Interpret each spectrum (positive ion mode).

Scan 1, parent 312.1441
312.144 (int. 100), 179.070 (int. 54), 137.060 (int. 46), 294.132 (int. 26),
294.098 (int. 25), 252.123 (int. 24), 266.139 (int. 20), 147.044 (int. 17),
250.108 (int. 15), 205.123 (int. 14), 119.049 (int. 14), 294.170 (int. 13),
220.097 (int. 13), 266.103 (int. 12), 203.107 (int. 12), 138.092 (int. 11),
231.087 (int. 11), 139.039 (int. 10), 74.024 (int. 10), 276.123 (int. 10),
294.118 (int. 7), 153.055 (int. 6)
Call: Ion C15H22NO6+, likely [M+H]+ of C15H21NO6; structure open. RT 5.3 min.
Annotated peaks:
312.144 precursor
276.123 C15H18NO4+ (loss of 2 H2O)
266.139 C14H20NO4+ (loss of CH2O2)
266.103 C13H16NO5+ (loss of C2H6O)
252.123 C13H18NO4+ (loss of C2H4O2)
250.108 C13H16NO4+ (loss of C2H6O2)
231.087 C10H15O6+ (loss of C5H7N)
220.097 C12H14NO3+ (loss of C3H8O3)
205.123 C13H17O2+
203.107 C13H15O2+
179.070 C10H11O3+
153.055 C8H9O3+
147.044 C9H7O2+
139.039 C7H7O3+
138.092 C8H12NO+
137.060 C8H9O2+
119.049 C8H7O+
74.024 C2H4NO2+

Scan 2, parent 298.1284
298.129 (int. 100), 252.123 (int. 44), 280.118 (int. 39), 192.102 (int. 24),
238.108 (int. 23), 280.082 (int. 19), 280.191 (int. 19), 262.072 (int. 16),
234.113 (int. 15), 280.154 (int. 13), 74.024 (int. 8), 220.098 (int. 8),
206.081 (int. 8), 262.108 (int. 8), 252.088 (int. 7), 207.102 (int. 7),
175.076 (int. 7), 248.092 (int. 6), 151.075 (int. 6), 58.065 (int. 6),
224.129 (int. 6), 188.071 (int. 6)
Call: Ion C14H20NO6+, likely [M+H]+ of C14H19NO6; structure open. Likely class: Carboxylic acids and derivatives. RT 5.3 min.
Annotated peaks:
298.129 precursor
280.118 C14H18NO5+ (loss of H2O)
262.108 C14H16NO4+ (loss of 2 H2O)
252.123 C13H18NO4+ (loss of CH2O2)
252.088 C12H14NO5+ (loss of C2H6O)
248.092 C13H14NO4+ (loss of CH6O2)
238.108 C12H16NO4+ (loss of C2H4O2)
234.113 C13H16NO3+ (loss of CH2O2 + H2O)
224.129 C12H18NO3+ (loss of C2H2O3)
220.098 C12H14NO3+ (loss of C2H6O3)
207.102 C12H15O3+ (loss of C2H5NO3)
206.081 C11H12NO3+ (loss of C3H8O3)
192.102 C11H14NO2+
188.071 C11H10NO2+
175.076 C11H11O2+
151.075 C9H11O2+
74.024 C2H4NO2+
58.065 C3H8N+

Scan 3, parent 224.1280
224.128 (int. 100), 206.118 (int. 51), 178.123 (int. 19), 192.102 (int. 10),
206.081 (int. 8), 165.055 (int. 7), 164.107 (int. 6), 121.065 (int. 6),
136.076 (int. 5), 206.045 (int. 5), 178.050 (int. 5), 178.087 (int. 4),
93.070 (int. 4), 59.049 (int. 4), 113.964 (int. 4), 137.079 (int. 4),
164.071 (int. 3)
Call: Composition C12H18NO3+; not identified further. RT 5.3 min.
Annotated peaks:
224.128 precursor
206.118 C12H16NO2+ (loss of H2O)
192.102 C11H14NO2+ (loss of CH4O)
178.123 C11H16NO+ (loss of CH2O2)
178.087 C10H12NO2+ (loss of C2H6O)
165.055 C9H9O3+ (loss of C3H9N)
164.107 C10H14NO+ (loss of C2H4O2)
164.071 C9H10NO2+ (loss of C3H8O)
136.076 C8H10NO+ (loss of C4H8O2)
121.065 C8H9O+
93.070 C7H9+
59.049 C3H7O+

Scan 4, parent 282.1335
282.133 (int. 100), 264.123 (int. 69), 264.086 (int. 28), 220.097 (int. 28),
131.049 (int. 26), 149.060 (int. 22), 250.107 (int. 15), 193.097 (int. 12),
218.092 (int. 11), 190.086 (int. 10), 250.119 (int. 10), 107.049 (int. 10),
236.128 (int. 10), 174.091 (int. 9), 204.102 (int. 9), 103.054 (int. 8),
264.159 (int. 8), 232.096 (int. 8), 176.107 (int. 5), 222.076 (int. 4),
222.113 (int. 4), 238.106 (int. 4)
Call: Ion C14H20NO5+, likely [M+H]+ of C14H19NO5; structure open. RT 5.3 min.
Annotated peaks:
282.133 precursor
264.123 C14H18NO4+ (loss of H2O)
250.107 C13H16NO4+ (loss of CH4O)
238.106 C12H16NO4+ (loss of C2H4O)
236.128 C13H18NO3+ (loss of CH2O2)
232.096 C13H14NO3+ (loss of CH6O2)
222.113 C12H16NO3+ (loss of C2H4O2)
222.076 C11H12NO4+ (loss of C3H8O)
220.097 C12H14NO3+ (loss of C2H6O2)
204.102 C12H14NO2+ (loss of C2H6O3)
190.086 C11H12NO2+ (loss of C3H8O3)
176.107 C11H14NO+
174.091 C11H12NO+
149.060 C9H9O2+
131.049 C9H7O+
107.049 C7H7O+
103.054 C8H7+

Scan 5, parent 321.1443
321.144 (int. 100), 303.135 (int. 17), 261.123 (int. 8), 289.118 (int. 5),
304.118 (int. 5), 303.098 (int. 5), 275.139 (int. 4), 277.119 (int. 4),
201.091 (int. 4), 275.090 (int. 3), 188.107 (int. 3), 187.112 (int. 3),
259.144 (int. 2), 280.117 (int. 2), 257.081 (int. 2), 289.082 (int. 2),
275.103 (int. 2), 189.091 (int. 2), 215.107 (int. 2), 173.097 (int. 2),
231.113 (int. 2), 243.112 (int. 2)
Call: Composition C16H21N2O5+; not identified further. RT 5.3 min.
Annotated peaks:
321.144 precursor
304.118 C16H18NO5+ (loss of NH3)
303.135 C16H19N2O4+ (loss of H2O)
289.118 C15H17N2O4+ (loss of CH4O)
280.117 C14H18NO5+ (loss of C2H3N)
277.119 C14H17N2O4+ (loss of C2H4O)
275.139 C15H19N2O3+ (loss of CH2O2)
275.103 C14H15N2O4+ (loss of C2H6O)
261.123 C14H17N2O3+ (loss of C2H4O2)
259.144 C15H19N2O2+ (loss of CH2O3)
257.081 C15H13O4+ (loss of CH8N2O)
243.112 C14H15N2O2+ (loss of C2H6O3)
231.113 C13H15N2O2+ (loss of C3H6O3)
215.107 C14H15O2+
201.091 C13H13O2+
189.091 C12H13O2+
188.107 C12H14NO+
187.112 C13H15O+
173.097 C12H13O+
Structure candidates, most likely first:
Pyriferine b, C=C1CCC(OC)C(=O)C1=C(O)C1(C)NC(=O)CCC(N)C(=O)O1 as [M+H-H2O]+ 15%
CC1CCC2C(OC(=O)C23CCN=N3)C(C)(O)C12C=CC(=O)O2 as [M+H]+ 4%
something else 81%

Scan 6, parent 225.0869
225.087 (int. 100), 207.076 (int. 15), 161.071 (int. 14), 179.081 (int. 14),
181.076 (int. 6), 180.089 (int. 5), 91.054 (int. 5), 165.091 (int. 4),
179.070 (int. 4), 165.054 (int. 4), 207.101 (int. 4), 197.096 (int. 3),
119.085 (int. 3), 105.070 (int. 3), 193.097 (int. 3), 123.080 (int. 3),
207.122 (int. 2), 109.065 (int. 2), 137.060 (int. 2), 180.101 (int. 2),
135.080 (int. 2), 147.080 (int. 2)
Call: Ion C10H13N2O4+, likely [M+H]+ of C10H12N2O4; structure open. RT 5.3 min.
Annotated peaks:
225.087 precursor
207.076 C10H11N2O3+ (loss of H2O)
180.089 C9H12N2O2+•
179.081 C9H11N2O2+ (loss of CH2O2)
165.054 C9H9O3+ (loss of CH4N2O)
161.071 C9H9N2O+ (loss of CH2O2 + H2O)
137.060 C8H9O2+ (loss of C2H4N2O2)
135.080 C9H11O+ (loss of CH2N2O3)
123.080 C8H11O+
119.085 C9H11+
109.065 C7H9O+
105.070 C8H9+
91.054 C7H7+

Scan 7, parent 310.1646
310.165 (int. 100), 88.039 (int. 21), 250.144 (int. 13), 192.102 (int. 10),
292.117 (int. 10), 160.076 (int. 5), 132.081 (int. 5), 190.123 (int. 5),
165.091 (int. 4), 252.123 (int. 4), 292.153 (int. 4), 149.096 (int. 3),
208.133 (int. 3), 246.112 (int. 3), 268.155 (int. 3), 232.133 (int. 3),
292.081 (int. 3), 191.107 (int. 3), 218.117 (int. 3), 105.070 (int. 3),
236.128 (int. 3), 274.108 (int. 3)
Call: Composition C16H24NO5+; not identified further. RT 5.4 min.
Annotated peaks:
310.165 precursor
268.155 C14H22NO4+ (loss of C2H2O)
252.123 C13H18NO4+ (loss of C3H6O)
250.144 C14H20NO3+ (loss of C2H4O2)
246.112 C14H16NO3+ (loss of C2H8O2)
236.128 C13H18NO3+ (loss of C3H6O2)
232.133 C14H18NO2+ (loss of C2H6O3)
218.117 C13H16NO2+ (loss of C3H8O3)
208.133 C12H18NO2+
192.102 C11H14NO2+
191.107 C12H15O2+
190.123 C12H16NO+
165.091 C10H13O2+
160.076 C10H10NO+
149.096 C10H13O+
132.081 C9H10N+
105.070 C8H9+
88.039 C3H6NO2+

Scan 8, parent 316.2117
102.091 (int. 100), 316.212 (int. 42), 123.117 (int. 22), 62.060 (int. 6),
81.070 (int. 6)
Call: Ion C16H30NO5+, likely [M+H]+ of C16H29NO5; structure open. Likely class: Fatty Acyls. RT 5.4 min.
Annotated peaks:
316.212 precursor
123.117 C9H15+
102.091 C5H12NO+
81.070 C6H9+
62.060 C2H8NO+
Structure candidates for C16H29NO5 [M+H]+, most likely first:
COC(=O)CCC(=O)OCCN1C(C)(C)CC(O)CC1(C)C 11%
CC1(C)CC(OC(=O)CCCC(=O)O)CC(C)(C)N1CCO (in silico) 3%
COC(=O)CCC(=O)OC1CC(C)(C)N(CCO)C(C)(C)C1 (in silico) 3%
something else 83%

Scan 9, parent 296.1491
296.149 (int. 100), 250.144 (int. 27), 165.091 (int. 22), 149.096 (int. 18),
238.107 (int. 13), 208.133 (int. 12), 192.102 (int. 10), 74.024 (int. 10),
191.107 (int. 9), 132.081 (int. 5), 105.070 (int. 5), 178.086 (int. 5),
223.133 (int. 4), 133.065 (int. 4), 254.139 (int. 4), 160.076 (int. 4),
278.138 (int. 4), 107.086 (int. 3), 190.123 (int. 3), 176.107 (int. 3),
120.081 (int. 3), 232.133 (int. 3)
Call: Ion C15H22NO5+, likely [M+H]+ of C15H21NO5; structure open. RT 5.4 min.
Annotated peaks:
296.149 precursor
278.138 C15H20NO4+ (loss of H2O)
254.139 C13H20NO4+ (loss of C2H2O)
250.144 C14H20NO3+ (loss of CH2O2)
238.107 C12H16NO4+ (loss of C3H6O)
232.133 C14H18NO2+ (loss of CH2O2 + H2O)
223.133 C13H19O3+ (loss of C2H3NO2)
208.133 C12H18NO2+ (loss of C3H4O3)
192.102 C11H14NO2+
191.107 C12H15O2+
190.123 C12H16NO+
178.086 C10H12NO2+
176.107 C11H14NO+
165.091 C10H13O2+
160.076 C10H10NO+
149.096 C10H13O+
133.065 C9H9O+
132.081 C9H10N+
120.081 C8H10N+
107.086 C8H11+
105.070 C8H9+
74.024 C2H4NO2+

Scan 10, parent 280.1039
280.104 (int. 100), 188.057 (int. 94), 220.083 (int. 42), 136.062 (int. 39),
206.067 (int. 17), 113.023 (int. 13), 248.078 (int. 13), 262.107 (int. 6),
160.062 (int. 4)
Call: Ion C11H14N5O4+, likely [M+H]+ of C11H13N5O4; structure open. Likely class: Carboxylic acids and derivatives. RT 5.4 min.
Annotated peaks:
280.104 precursor
248.078 C10H10N5O3+ (loss of CH4O)
220.083 C9H10N5O2+ (loss of C2H4O2)
206.067 C8H8N5O2+ (loss of C3H6O2)
188.057 C8H6N5O+ (loss of C3H8O3)
160.062 C7H6N5+
136.062 C5H6N5+
113.023 C5H5O3+
Structure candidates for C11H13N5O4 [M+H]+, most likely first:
COC(=O)CC(Nc1ncnc2nc[nH]c12)C(=O)OC (in silico) 17%
something else 83%

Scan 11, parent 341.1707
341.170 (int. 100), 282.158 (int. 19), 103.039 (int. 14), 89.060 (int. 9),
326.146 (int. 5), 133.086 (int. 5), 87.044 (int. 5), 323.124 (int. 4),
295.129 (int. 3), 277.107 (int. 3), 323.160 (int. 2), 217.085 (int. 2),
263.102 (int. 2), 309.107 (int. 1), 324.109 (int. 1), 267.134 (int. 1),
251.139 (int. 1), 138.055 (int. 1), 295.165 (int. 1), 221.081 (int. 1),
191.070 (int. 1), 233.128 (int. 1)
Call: Best ion formula, uncertain: C16H25N2O6+. RT 5.4 min.
Annotated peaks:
341.170 precursor
326.146 C15H22N2O6+•
323.160 C16H23N2O5+ (loss of H2O)
295.165 C15H23N2O4+ (loss of CH2O2)
295.129 C14H19N2O5+ (loss of C2H6O)
282.158 C14H22N2O4+•
277.107 C15H17O5+ (loss of CH8N2O)
267.134 C13H19N2O4+ (loss of C3H6O2)
263.102 C13H15N2O4+ (loss of C3H10O2)
251.139 C13H19N2O3+ (loss of C3H6O3)
233.128 C13H17N2O2+
221.081 C12H13O4+
217.085 C13H13O3+
191.070 C11H11O3+
138.055 C7H8NO2+
133.086 C6H13O3+
103.039 C4H7O3+
89.060 C4H9O2+
87.044 C4H7O2+

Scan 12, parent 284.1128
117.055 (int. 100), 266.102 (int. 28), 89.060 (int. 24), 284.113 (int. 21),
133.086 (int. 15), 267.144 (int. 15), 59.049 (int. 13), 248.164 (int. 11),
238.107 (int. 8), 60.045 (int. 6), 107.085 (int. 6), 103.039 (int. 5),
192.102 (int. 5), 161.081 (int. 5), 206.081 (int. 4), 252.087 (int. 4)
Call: Composition C13H18NO6+; not identified further. RT 5.4 min.
Annotated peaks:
284.113 precursor
266.102 C13H16NO5+ (loss of H2O)
252.087 C12H14NO5+ (loss of CH4O)
238.107 C12H16NO4+ (loss of CH2O2)
206.081 C11H12NO3+ (loss of C2H6O3)
192.102 C11H14NO2+ (loss of C2H4O4)
161.081 C7H13O4+
133.086 C6H13O3+
117.055 C5H9O3+
107.085 C8H11+
103.039 C4H7O3+
89.060 C4H9O2+
60.045 C2H6NO+
59.049 C3H7O+

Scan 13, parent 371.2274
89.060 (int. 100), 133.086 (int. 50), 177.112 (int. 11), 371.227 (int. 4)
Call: Composition C16H35O9+; not identified further. Likely class: Organooxygen compounds. RT 5.5 min.
Annotated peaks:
371.227 precursor
177.112 C8H17O4+
133.086 C6H13O3+
89.060 C4H9O2+

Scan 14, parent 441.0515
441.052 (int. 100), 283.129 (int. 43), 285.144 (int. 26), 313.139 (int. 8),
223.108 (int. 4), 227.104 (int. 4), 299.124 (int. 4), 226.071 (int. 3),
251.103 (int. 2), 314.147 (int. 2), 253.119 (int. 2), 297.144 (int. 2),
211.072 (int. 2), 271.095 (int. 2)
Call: Not annotated. RT 5.5 min.

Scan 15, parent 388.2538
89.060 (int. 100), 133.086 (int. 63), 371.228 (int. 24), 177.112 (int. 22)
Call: [M+NH4]+ of C16H34O9: Octaethylene glycol, OCCOCCOCCOCCOCCOCCOCCOCCO. Likely class: Organooxygen compounds. RT 5.5 min.
Annotated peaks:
371.228 C16H35O9+ (loss of NH3)
177.112 C8H17O4+ from *CCOCCOCCOCCO
133.086 C6H13O3+ from *CCOCCOCCO
89.060 C4H9O2+ from *CCOCCO
Structure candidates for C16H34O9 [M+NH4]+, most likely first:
Octaethylene glycol, OCCOCCOCCOCCOCCOCCOCCOCCO 91%
something else 9%

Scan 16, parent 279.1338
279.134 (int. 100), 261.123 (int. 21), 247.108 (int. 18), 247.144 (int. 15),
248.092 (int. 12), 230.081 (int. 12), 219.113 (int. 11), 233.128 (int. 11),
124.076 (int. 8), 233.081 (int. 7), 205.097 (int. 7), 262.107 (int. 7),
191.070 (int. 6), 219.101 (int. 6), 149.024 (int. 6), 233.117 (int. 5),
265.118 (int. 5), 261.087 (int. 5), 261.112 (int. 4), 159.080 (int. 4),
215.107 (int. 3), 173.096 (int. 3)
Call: Best ion formula, uncertain: C14H19N2O4+. Possibly formed in the source. RT 5.5 min.
Annotated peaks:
279.134 precursor
265.118 C13H17N2O4+ (loss of CH2)
262.107 C14H16NO4+ (loss of NH3)
261.123 C14H17N2O3+ (loss of H2O)
248.092 C13H14NO4+ (loss of CH5N)
247.108 C13H15N2O3+ (loss of CH4O)
233.128 C13H17N2O2+ (loss of CH2O2)
233.081 C13H13O4+ (loss of CH6N2)
230.081 C13H12NO3+ (loss of CH7NO)
219.113 C12H15N2O2+ (loss of C2H4O2)
219.101 C13H15O3+ (loss of CH4N2O)
205.097 C11H13N2O2+ (loss of C3H6O2)
191.070 C11H11O3+ (loss of C3H8N2O)
173.096 C12H13O+
159.080 C11H11O+
149.024 C8H5O3+
124.076 C7H10NO+

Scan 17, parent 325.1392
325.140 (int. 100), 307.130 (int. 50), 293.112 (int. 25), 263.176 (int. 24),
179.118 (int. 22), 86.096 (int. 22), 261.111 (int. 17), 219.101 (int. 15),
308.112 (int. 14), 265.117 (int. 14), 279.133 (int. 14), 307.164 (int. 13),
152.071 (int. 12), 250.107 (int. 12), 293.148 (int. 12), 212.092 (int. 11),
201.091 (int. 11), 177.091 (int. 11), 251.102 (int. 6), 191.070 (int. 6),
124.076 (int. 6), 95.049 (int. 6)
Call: Composition C15H21N2O6+; not identified further. RT 5.6 min.
Annotated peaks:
325.140 precursor
308.112 C15H18NO6+ (loss of NH3)
307.130 C15H19N2O5+ (loss of H2O)
293.112 C14H17N2O5+ (loss of CH4O)
279.133 C14H19N2O4+ (loss of CH2O2)
265.117 C13H17N2O4+ (loss of C2H4O2)
251.102 C12H15N2O4+ (loss of C3H6O2)
250.107 C13H16NO4+ (loss of C2H5NO2)
219.101 C13H15O3+
212.092 C10H14NO4+
201.091 C13H13O2+
191.070 C11H11O3+
179.118 C10H15N2O+
177.091 C11H13O2+
152.071 C8H10NO2+
124.076 C7H10NO+
95.049 C6H7O+
86.096 C5H12N+

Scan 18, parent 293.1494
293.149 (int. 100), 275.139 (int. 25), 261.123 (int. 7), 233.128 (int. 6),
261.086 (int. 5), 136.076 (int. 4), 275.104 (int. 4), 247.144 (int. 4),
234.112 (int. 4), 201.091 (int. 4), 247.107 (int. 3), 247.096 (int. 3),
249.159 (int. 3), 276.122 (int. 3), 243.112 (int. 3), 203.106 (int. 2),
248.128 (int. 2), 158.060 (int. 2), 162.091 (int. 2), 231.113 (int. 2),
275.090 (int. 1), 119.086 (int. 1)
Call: Composition C15H21N2O4+; not identified further. RT 5.6 min.
Annotated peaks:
293.149 precursor
276.122 C15H18NO4+ (loss of NH3)
275.139 C15H19N2O3+ (loss of H2O)
261.123 C14H17N2O3+ (loss of CH4O)
249.159 C14H21N2O2+ (loss of CO2)
248.128 C14H18NO3+ (loss of CH3NO)
247.144 C14H19N2O2+ (loss of CH2O2)
247.107 C13H15N2O3+ (loss of C2H6O)
247.096 C14H15O4+ (loss of CH6N2)
243.112 C14H15N2O2+ (loss of CH6O2)
234.112 C13H16NO3+ (loss of C2H5NO)
233.128 C13H17N2O2+ (loss of C2H4O2)
231.113 C13H15N2O2+ (loss of C2H6O2)
203.106 C13H15O2+ (loss of C2H6N2O2)
201.091 C13H13O2+ (loss of C2H8N2O2)
162.091 C10H12NO+
158.060 C10H8NO+
136.076 C8H10NO+
119.086 C9H11+

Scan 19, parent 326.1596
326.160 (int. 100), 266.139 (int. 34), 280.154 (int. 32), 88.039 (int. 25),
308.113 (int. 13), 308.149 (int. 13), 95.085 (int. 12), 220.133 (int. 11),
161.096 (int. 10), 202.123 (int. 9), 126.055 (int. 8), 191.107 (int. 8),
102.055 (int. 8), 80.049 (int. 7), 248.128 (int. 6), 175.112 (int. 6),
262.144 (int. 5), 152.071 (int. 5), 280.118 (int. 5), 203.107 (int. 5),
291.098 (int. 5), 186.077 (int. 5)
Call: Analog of 3-Pyrrolidineacetic acid, 2-carboxy-4-[(1Z,3E,5R)-5-carboxy-1-methyl-1,3-hexadien-1-yl]-, (2S,3S,4S)- (CC(=CC=CC(C)C(=O)O)C1CNC(C(=O)O)C1CC(=O)O); mass difference +14.0157, +CH2. So [M+H]+ of C16H23NO6. The link is tentative. RT 5.6 min.
Annotated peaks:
326.160 precursor
308.149 C16H22NO5+ (loss of H2O)
280.154 C15H22NO4+ (loss of CH2O2)
266.139 C14H20NO4+ (loss of C2H4O2)
262.144 C15H20NO3+ (loss of CH2O2 + H2O)
248.128 C14H18NO3+ (loss of C2H6O3)
220.133 C13H18NO2+
203.107 C13H15O2+
202.123 C13H16NO+
191.107 C12H15O2+
186.077 C8H12NO4+
175.112 C12H15O+
161.096 C11H13O+
152.071 C8H10NO2+
126.055 C6H8NO2+
102.055 C4H8NO2+
95.085 C7H11+
88.039 C3H6NO2+
80.049 C5H6N+

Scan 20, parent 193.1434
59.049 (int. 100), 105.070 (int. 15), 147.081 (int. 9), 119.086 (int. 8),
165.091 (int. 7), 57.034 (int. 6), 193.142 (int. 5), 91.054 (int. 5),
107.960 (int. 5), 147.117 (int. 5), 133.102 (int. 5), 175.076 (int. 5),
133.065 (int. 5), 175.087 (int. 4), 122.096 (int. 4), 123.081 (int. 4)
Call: Ion C9H21O4+, likely [M+H]+ of C9H20O4; structure open. RT 5.6 min.
Annotated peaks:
193.142 precursor
123.081 C8H11O+ (loss of CH10O3)
105.070 C8H9+ (loss of CH12O4)
91.054 C7H7+
59.049 C3H7O+
57.034 C3H5O+
Structure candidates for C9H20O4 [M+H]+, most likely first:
2-[2-(2-hydroxypropoxy)propoxy]propan-1-ol, CC(O)COC(C)COC(C)CO 33%
3-[3-(3-hydroxypropoxy)propoxy]propan-1-ol, OCCCOCCCOCCCO 7%
something else 60%

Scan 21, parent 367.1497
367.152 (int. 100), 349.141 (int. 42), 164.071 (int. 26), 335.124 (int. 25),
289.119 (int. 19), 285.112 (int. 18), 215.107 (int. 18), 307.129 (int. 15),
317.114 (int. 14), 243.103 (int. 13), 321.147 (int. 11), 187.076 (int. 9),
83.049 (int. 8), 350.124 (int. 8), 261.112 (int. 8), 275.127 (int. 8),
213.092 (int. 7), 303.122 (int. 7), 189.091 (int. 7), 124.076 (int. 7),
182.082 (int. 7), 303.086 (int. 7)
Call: Ion C17H23N2O7+, likely [M+H]+ of C17H22N2O7; structure open. RT 5.6 min.
Annotated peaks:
367.152 precursor
350.124 C17H20NO7+ (loss of NH3)
349.141 C17H21N2O6+ (loss of H2O)
335.124 C16H19N2O6+ (loss of CH4O)
317.114 C16H17N2O5+ (loss of CH6O2)
307.129 C15H19N2O5+ (loss of C2H4O2)
303.086 C16H15O6+ (loss of CH8N2O)
289.119 C15H17N2O4+ (loss of C2H6O3)
275.127 C16H19O4+ (loss of CH4N2O3)
261.112 C15H17O4+
215.107 C14H15O2+
213.092 C14H13O2+
189.091 C12H13O2+
187.076 C12H11O2+
182.082 C9H12NO3+
164.071 C9H10NO2+
124.076 C7H10NO+
83.049 C5H7O+

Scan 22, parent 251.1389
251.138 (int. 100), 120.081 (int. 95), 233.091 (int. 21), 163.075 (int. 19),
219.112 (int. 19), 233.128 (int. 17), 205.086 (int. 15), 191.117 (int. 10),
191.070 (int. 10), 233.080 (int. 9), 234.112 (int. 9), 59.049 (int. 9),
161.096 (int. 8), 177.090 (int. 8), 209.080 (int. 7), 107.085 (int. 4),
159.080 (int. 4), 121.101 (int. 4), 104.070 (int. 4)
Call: Composition C13H19N2O3+; not identified further. Likely class: Carboxylic acids and derivatives. RT 5.6 min.
Annotated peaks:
251.138 precursor
234.112 C13H16NO3+ (loss of NH3)
233.128 C13H17N2O2+ (loss of H2O)
219.112 C12H15N2O2+ (loss of CH4O)
205.086 C12H13O3+ (loss of CH6N2)
191.117 C11H15N2O+ (loss of C2H4O2)
191.070 C11H11O3+ (loss of C2H8N2)
177.090 C11H13O2+ (loss of C2H6N2O)
163.075 C10H11O2+ (loss of C3H8N2O)
161.096 C11H13O+ (loss of C2H6N2O2)
159.080 C11H11O+ (loss of C2H8N2O2)
121.101 C9H13+
120.081 C8H10N+
107.085 C8H11+
104.070 C4H10NO2+
59.049 C3H7O+

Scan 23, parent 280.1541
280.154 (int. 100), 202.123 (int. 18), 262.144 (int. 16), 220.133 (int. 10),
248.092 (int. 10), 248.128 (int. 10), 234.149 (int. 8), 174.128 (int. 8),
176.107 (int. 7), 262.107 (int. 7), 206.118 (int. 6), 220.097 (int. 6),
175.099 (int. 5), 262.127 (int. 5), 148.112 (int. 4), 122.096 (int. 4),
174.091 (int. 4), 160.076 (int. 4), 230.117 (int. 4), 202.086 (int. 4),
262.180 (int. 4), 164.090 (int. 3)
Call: Composition C15H22NO4+; not identified further. Possibly formed in the source. Co-elutes with scan 19, which gives this ion as a fragment: possibly formed in the source. RT 5.6 min.
Annotated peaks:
280.154 precursor
262.144 C15H20NO3+ (loss of H2O)
248.128 C14H18NO3+ (loss of CH4O)
234.149 C14H20NO2+ (loss of CH2O2)
230.117 C14H16NO2+ (loss of CH6O2)
220.133 C13H18NO2+ (loss of C2H4O2)
220.097 C12H14NO3+ (loss of C3H8O)
206.118 C12H16NO2+ (loss of C3H6O2)
202.123 C13H16NO+ (loss of C2H6O3)
202.086 C12H12NO2+ (loss of C3H10O2)
176.107 C11H14NO+
175.099 C11H13NO+•
174.128 C12H16N+
174.091 C11H12NO+
160.076 C10H10NO+
148.112 C10H14N+
122.096 C8H12N+

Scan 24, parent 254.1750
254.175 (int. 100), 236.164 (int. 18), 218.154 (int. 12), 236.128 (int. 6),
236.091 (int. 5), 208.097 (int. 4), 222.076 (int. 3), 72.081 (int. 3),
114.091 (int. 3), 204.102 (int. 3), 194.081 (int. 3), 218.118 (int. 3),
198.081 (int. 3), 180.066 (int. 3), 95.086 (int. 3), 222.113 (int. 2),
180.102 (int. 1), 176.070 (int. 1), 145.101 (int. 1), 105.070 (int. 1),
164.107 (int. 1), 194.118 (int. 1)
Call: Composition C14H24NO3+; not identified further. RT 5.7 min.
Annotated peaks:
254.175 precursor
236.164 C14H22NO2+ (loss of H2O)
218.154 C14H20NO+ (loss of 2 H2O)
194.118 C11H16NO2+ (loss of C3H8O)
180.102 C10H14NO2+ (loss of C4H10O)
164.107 C10H14NO+ (loss of C4H10O2)
145.101 C11H13+
114.091 C6H12NO+
105.070 C8H9+
95.086 C7H11+
72.081 C4H10N+

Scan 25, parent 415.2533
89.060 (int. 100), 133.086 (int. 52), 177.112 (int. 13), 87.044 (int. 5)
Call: Composition C18H39O10+; not identified further. RT 5.7 min.
Annotated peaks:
177.112 C8H17O4+
133.086 C6H13O3+
89.060 C4H9O2+
87.044 C4H7O2+

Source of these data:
Listed for the study as a whole: Synechococcus, environmental samples
MS platform: Q Exactive
Preparation in this study: Positive mode LC-MS/MS on a Q Exactive; marine dissolved organic matter and algal extracts.
Method: positive mode MS/MS, Q Exactive
Title: DOM Interlab-LCMS 2021 - lab22
Repository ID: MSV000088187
